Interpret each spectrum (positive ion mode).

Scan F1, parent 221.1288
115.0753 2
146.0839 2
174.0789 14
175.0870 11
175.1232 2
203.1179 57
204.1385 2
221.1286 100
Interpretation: Likely formula C12H16N2O2 ([M+H]+, ion C12H17N2O2+). RT = 196 s

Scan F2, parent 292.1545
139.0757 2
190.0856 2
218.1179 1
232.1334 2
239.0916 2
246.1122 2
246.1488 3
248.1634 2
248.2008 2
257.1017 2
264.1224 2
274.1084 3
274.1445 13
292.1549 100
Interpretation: Ion formula C16H22NO4+; adduct and structure open. RT = 205 s

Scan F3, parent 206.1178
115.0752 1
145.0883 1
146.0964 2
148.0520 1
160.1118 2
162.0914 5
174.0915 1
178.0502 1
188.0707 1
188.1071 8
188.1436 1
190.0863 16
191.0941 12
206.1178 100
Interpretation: Ion formula C12H16NO2+; adduct and structure open. RT = 186 s

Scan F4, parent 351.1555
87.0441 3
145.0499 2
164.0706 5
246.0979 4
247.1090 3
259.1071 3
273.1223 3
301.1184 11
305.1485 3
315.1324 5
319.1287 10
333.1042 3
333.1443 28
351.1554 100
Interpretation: Ion formula C17H23N2O6+; adduct and structure open. RT = 204 s

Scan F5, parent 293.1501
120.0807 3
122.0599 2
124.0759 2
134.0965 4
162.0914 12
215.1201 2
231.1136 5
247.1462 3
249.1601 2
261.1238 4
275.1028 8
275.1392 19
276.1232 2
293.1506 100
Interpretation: Ion formula C15H21N2O4+; adduct and structure open. May be an in-source fragment. RT = 187 s

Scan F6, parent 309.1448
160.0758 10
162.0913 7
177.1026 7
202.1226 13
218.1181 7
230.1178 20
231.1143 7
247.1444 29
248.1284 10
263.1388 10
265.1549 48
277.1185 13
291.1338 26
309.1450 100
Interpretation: Ion formula C15H21N2O5+; adduct and structure open. RT = 190 s

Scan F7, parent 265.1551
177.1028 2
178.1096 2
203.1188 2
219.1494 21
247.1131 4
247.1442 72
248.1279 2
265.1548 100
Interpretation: Ion formula C14H21N2O3+; adduct and structure open. RT = 188 s

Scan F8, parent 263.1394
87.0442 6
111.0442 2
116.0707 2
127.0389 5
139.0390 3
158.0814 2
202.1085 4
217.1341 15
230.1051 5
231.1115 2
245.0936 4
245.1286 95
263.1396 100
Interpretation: Ion formula C14H19N2O3+; adduct and structure open. May be an in-source fragment. RT = 191 s

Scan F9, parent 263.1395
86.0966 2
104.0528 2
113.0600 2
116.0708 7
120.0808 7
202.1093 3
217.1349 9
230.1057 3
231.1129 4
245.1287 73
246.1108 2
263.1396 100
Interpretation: Ion formula C14H19N2O3+; adduct and structure open. RT = 196 s

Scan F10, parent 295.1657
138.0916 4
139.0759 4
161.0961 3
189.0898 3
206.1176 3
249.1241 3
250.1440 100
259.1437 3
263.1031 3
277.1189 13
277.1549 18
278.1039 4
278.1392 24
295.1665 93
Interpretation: Ion formula C15H23N2O4+; adduct and structure open. RT = 196 s

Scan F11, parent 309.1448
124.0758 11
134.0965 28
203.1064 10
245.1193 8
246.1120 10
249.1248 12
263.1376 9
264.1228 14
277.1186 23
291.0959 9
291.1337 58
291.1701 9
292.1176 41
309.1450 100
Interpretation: Ion formula C15H21N2O5+; adduct and structure open. RT = 214 s

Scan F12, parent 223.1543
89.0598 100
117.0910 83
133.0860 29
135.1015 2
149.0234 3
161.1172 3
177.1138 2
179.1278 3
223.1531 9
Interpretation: Ion formula C10H23O5+; adduct and structure open. RT = 213 s

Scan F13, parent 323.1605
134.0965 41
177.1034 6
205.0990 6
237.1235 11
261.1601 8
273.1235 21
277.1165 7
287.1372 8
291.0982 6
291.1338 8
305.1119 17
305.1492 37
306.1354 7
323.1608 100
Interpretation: Ion formula C16H23N2O5+; adduct and structure open. RT = 213 s

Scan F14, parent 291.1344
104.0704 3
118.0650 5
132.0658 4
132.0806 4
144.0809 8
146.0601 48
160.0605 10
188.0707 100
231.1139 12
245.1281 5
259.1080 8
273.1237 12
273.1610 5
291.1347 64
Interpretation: Ion formula C15H19N2O4+; adduct and structure open. RT = 195 s

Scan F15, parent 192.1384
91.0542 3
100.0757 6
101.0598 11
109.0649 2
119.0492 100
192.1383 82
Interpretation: Ion formula C12H18NO+; adduct and structure open. RT = 212 s

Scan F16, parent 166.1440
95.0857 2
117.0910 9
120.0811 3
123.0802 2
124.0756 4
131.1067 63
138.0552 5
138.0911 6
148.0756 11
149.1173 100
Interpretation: Likely formula C7H16O3 ([M+NH4]+, ion C7H20NO3+). RT = 198 s

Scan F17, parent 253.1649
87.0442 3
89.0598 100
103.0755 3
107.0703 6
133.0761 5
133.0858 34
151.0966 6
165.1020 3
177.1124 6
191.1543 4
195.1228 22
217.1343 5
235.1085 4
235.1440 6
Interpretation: Likely formula C11H24O6 ([M+H]+, ion C11H25O6+). Likely class: Organooxygen compounds. RT = 183 s

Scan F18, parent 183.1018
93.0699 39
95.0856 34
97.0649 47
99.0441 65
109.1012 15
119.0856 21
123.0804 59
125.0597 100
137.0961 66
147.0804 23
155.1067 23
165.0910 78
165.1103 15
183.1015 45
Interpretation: Ion formula C10H15O3+; adduct and structure open. RT = 191 s

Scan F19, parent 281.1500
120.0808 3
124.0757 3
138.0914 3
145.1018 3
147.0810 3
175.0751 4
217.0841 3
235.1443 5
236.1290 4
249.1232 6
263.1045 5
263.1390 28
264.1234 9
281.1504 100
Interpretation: Ion formula C14H21N2O4+; adduct and structure open. RT = 194 s

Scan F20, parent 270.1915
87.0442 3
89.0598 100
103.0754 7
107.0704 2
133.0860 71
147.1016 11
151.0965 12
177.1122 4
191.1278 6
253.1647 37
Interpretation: Likely formula C11H24O6 ([M+NH4]+, ion C11H28NO6+). RT = 187 s.
Ranked candidates for C11H24O6 [M+NH4]+: CC(CO)OCCOCCOCCOCCO (in silico), p=10%; CC(O)COCCOCCOCCOCCO, p=10%; 2,5,8,11,14-Pentaoxahexadecan-16-ol, COCCOCCOCCOCCOCCO, p=7%; other, p=73%

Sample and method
Source given for the study: environmental samples
Acquired on: Q Exactive
Preparation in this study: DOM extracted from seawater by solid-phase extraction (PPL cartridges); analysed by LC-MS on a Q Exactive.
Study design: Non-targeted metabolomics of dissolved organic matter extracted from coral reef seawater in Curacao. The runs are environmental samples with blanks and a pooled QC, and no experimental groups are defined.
Setting: coral reef
Method: Q Exactive LC-MS
Material: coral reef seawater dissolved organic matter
Extract: solid-phase extraction (PPL)
Data set: DOM - Curacao Coral Reef
Tags: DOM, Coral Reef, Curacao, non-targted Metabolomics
